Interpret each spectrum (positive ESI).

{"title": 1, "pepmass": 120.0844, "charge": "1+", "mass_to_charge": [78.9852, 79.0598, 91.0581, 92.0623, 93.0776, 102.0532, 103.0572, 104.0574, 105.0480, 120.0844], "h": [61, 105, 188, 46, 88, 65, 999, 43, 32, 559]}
Composition C5H14NS+; not identified further. It comes off at 61 s.
Peak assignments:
- 120.0844 precursor
- 103.0572 C5H11S+ loss of NH3
- 91.0581 C4H11S+ loss of CH3N

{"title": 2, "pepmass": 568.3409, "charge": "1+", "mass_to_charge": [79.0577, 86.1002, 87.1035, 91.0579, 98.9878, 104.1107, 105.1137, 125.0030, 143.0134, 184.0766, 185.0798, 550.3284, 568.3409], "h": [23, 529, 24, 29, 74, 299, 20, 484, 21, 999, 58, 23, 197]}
C30H50NO7P, seen as [M+H]+: LPC 22:6. Compound class: lysophosphatidylcholine. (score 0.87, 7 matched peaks). It comes off at 176 s.
Peak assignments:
- 568.3409 precursor
- 550.3284 C30H49NO6P+ loss of H2O

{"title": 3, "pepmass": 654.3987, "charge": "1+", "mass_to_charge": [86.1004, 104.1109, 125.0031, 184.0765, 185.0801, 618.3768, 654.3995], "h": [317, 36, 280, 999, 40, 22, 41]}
Composition C31H61NO11P+; not identified further. This ion alone may not settle the call. It comes off at 177 s.

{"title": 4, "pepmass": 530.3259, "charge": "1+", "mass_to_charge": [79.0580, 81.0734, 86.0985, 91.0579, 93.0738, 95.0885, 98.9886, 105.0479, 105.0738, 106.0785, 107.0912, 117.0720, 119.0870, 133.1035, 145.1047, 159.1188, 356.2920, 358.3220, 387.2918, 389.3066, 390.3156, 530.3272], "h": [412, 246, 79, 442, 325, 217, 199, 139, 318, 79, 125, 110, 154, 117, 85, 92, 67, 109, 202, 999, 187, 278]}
LPE 22:4, C27H48NO7P, [M+H]+; lysophosphatidylethanolamine by its class-specific fragments. It comes off at 185 s.
Peak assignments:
- 530.3272 precursor
- 390.3156 C21H45NO3P+ loss of C6H4O4
- 389.3066 C25H41O3+ loss of C2H8NO4P
- 387.2918 C25H39O3+ loss of C2H10NO4P

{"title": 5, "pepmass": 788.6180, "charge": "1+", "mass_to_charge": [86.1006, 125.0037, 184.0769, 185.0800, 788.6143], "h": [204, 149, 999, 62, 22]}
Lipid PC 36:1 (C44H86NO8P, [M+H]+); chains and positions are not fixed. It comes off at 211 s.

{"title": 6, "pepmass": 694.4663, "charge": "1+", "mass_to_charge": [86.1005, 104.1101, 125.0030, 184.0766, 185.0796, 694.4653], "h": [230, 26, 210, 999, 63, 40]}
Lipid PC 27:1;O2 (C35H69NO10P, [M]+); chains and positions are not fixed. It comes off at 213 s.

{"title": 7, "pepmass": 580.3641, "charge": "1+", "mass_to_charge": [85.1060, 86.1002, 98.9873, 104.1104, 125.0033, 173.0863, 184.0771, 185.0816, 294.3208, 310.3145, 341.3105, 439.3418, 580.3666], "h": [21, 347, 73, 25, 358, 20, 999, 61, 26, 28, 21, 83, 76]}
Composition C28H55NO9P+; not identified further. Class: Glycerophospholipids. It comes off at 215 s.
Peak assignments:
- 580.3666 precursor
- 439.3418 C26H47O5+ loss of C2H8NO4P

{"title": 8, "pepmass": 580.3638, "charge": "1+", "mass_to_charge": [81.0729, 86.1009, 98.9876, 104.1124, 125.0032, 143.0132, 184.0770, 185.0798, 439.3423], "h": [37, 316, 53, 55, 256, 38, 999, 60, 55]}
Composition C28H55NO9P+; not identified further. Class: Glycerophospholipids. It comes off at 219 s.
Peak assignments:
- 439.3423 C26H47O5+ loss of C2H8NO4P

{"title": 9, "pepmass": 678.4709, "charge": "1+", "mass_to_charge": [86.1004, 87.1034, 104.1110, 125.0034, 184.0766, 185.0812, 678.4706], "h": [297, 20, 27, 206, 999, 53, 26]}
Composition C35H69NO9P+; not identified further. Class: Glycerophospholipids. It comes off at 225 s.

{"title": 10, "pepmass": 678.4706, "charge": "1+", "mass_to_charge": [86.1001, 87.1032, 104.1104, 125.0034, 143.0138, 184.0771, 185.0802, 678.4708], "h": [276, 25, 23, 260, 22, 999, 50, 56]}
Composition C35H69NO9P+; not identified further. Class: Glycerophospholipids. It comes off at 229 s.

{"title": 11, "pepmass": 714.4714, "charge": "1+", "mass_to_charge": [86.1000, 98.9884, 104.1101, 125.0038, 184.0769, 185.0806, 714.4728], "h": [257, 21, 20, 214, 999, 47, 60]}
Composition C38H69NO9P+; not identified further. Class: Glycerophospholipids. It comes off at 231 s.

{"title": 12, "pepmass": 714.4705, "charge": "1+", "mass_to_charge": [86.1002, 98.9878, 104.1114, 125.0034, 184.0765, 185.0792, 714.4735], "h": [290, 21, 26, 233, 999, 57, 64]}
Composition C38H69NO9P+; not identified further. Class: Glycerophospholipids. It comes off at 232 s.

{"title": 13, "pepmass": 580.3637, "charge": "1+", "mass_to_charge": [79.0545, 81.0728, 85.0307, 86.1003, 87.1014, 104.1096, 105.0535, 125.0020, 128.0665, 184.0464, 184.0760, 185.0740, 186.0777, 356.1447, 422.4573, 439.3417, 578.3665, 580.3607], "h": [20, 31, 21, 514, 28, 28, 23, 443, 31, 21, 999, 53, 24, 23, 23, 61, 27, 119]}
Composition C28H55NO9P+; not identified further. Class: Glycerophospholipids. It comes off at 271 s.
Peak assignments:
- 580.3607 precursor
- 439.3417 C26H47O5+ loss of C2H8NO4P

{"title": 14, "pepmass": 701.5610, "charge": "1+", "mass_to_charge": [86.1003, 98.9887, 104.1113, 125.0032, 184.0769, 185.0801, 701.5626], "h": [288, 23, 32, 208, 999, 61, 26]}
Lipid SM 34:2;O2 (C39H77N2O6P, [M+H]+); chains and positions are not fixed. It comes off at 278 s.

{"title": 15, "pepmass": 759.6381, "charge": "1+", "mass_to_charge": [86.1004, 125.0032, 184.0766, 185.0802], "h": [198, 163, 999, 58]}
Lipid SM 38:1;O2 (C43H87N2O6P, [M+H]+); chains and positions are not fixed. It comes off at 282 s.

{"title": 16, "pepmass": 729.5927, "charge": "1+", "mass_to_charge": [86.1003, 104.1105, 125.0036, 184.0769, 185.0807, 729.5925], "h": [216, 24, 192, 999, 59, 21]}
Likely formula C41H81N2O6P ([M+H]+, ion C41H82N2O6P+). Class: Sphingolipids. It comes off at 309 s.

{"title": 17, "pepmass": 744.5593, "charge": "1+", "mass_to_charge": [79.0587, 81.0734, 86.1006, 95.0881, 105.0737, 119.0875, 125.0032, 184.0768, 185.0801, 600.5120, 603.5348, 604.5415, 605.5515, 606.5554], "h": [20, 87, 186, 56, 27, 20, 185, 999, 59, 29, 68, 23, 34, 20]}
Composition C41H79NO8P+; not identified further. Class: Glycerophospholipids. It comes off at 320 s.
Peak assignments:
- 603.5348 C39H71O4+ loss of C2H8NO4P

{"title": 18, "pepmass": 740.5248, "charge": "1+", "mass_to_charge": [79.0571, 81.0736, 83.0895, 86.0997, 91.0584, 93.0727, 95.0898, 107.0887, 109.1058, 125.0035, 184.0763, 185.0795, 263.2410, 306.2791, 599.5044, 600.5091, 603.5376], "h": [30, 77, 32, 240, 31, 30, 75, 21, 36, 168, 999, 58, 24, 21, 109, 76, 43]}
Composition C41H75NO8P+; not identified further. Class: Glycerophospholipids. It comes off at 323 s.
Peak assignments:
- 603.5376 C39H71O4+ loss of C2H4NO4P
- 600.5091 C35H71NO4P+ loss of C6H4O4
- 599.5044 C39H67O4+ loss of C2H8NO4P

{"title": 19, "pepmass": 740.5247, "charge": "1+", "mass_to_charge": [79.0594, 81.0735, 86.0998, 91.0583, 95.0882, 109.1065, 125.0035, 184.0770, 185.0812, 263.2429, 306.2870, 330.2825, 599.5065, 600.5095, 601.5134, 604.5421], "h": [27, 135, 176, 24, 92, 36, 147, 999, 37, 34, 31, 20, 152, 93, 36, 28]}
Composition C41H75NO8P+; not identified further. Class: Glycerophospholipids. It comes off at 326 s.
Peak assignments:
- 600.5095 C35H71NO4P+ loss of C6H4O4
- 599.5065 C39H67O4+ loss of C2H8NO4P

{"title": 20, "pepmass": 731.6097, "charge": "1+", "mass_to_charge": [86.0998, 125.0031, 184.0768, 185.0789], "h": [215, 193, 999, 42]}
Composition C41H84N2O6P+; not identified further. It comes off at 327 s.

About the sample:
Organism: Mus musculus
MS platform: maXis
Sample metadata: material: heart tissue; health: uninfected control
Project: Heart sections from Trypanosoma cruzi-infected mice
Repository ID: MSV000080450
